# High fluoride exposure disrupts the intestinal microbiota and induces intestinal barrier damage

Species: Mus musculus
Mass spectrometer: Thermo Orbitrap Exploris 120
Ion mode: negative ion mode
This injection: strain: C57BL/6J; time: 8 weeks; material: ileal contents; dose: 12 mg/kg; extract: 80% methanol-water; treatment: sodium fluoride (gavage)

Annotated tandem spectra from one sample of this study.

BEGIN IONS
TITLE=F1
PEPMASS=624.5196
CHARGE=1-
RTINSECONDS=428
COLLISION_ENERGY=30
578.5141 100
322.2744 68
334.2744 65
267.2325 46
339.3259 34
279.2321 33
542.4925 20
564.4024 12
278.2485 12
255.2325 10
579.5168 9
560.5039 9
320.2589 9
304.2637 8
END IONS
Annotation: Ion formula C37H70NO6-; adduct and structure open. Confidence 0.99.
Peak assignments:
- 255.2325 C16H31O2-
- 267.2325 C17H31O2-
- 278.2485 C18H32NO-
- 279.2321 C18H31O2-
- 304.2637 C20H34NO-
- 320.2589 C20H34NO2-
- 322.2744 C20H36NO2-
- 334.2744 C21H36NO2-
- 339.3259 C22H43O2-
- 542.4925 C36H64NO2- loss of CH6O4
- 560.5039 C36H66NO3- loss of CH2O2 + H2O
- 578.5141 C36H68NO4- loss of CH2O2

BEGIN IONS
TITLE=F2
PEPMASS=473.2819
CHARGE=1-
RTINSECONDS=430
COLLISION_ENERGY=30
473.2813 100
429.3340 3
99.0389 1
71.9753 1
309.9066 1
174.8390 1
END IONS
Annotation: Not annotated.

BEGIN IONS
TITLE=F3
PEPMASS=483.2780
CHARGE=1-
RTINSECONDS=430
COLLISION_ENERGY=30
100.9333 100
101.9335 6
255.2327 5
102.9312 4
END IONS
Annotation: Unassigned.

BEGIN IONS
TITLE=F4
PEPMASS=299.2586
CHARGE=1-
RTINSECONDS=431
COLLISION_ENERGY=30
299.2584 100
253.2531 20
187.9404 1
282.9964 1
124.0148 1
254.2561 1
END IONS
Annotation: Ion formula C18H35O3-; adduct and structure open. Confidence 1.00.
Peak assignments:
- 253.2531 C17H33O- loss of CH2O2
- 299.2584 C18H35O3- precursor

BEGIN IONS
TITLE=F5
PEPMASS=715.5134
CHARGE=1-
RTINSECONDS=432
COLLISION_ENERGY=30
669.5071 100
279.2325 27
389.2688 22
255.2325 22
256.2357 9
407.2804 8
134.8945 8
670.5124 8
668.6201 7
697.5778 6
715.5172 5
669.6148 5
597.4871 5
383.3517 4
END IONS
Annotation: Ion formula C43H71O8-; adduct and structure open. Confidence 0.96.
Peak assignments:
- 255.2325 C16H31O2-
- 279.2325 C18H31O2-
- 383.3517 C24H47O3-
- 389.2688 C24H37O4-
- 407.2804 C24H39O5-
- 597.4871 C39H65O4- loss of C4H6O4
- 669.5071 C42H69O6- loss of CH2O2
- 715.5172 C43H71O8- precursor

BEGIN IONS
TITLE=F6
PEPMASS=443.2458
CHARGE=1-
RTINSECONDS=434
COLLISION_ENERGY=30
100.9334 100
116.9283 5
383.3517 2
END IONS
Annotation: Not annotated.

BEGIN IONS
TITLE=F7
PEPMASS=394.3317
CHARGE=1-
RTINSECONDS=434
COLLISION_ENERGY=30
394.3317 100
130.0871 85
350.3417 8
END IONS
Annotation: C24H44NO3-; most likely C24H45NO3 as [M-H]-. No structure assigned. Confidence 0.92.
Peak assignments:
- 130.0871 C6H12NO2-
- 350.3417 C23H44NO- loss of CO2
- 394.3317 C24H44NO3- precursor

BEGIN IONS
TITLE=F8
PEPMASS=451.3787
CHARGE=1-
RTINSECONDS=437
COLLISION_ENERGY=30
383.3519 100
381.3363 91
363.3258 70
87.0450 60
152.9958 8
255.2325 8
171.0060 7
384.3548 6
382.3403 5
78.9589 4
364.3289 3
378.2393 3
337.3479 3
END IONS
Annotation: Ion formula C28H51O4-; adduct and structure open. Confidence 1.00.
Peak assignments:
- 87.0450 C4H7O2-
- 255.2325 C16H31O2- loss of C12H20O2
- 363.3258 C24H43O2- loss of C4H8O2
- 381.3363 C24H45O3- loss of C4H6O
- 383.3519 C24H47O3- loss of C4H4O

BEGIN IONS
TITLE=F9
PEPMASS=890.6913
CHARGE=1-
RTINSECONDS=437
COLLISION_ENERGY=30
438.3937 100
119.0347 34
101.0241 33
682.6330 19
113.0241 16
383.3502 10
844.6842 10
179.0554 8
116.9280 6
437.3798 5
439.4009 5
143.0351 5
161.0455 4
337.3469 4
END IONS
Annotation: Ion formula C49H96NO12-; adduct and structure open. Confidence 0.99.
Peak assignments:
- 101.0241 C4H5O3-
- 113.0241 C5H5O3-
- 119.0347 C4H7O4-
- 143.0351 C6H7O4-
- 161.0455 C6H9O5-
- 179.0554 C6H11O6-
- 337.3469 C23H45O-
- 438.3937 C27H52NO3-
- 682.6330 C42H84NO5-
- 844.6842 C48H94NO10- loss of CH2O2

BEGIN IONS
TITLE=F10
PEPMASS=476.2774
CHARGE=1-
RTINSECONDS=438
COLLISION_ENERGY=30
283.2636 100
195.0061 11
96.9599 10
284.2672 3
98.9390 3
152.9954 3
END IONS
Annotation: Best ion formula, uncertain: C23H43NO7P-. Confidence 0.71.
Peak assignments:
- 195.0061 C5H8O6P-
- 283.2636 C18H35O2- loss of C5H8NO5P
Candidates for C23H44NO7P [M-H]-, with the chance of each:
- 0.12 GP-NAE 18:2, CCCCCC=CCC=CCCCCCCCC(=O)NCCOP(=O)(O)OCC(O)CO
- 0.88 not listed

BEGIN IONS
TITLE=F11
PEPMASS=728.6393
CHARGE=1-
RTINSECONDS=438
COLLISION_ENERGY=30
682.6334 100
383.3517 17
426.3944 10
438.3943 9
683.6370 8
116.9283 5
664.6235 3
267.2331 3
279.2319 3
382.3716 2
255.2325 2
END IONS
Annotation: Ion formula C43H86NO7-; adduct and structure open. Confidence 0.98.
Peak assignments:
- 383.3517 C24H47O3-
- 426.3944 C26H52NO3-
- 438.3943 C27H52NO3-
- 682.6334 C42H84NO5- loss of CH2O2

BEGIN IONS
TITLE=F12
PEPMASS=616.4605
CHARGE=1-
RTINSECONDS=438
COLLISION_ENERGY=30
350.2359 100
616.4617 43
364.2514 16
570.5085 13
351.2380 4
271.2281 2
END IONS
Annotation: C34H66NO6S-; most likely C34H67NO6S as [M-H]-. No structure assigned. Confidence 0.92.
Peak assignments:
- 350.2359 C17H36NO4S-
- 364.2514 C18H38NO4S-
- 616.4617 C34H66NO6S- precursor
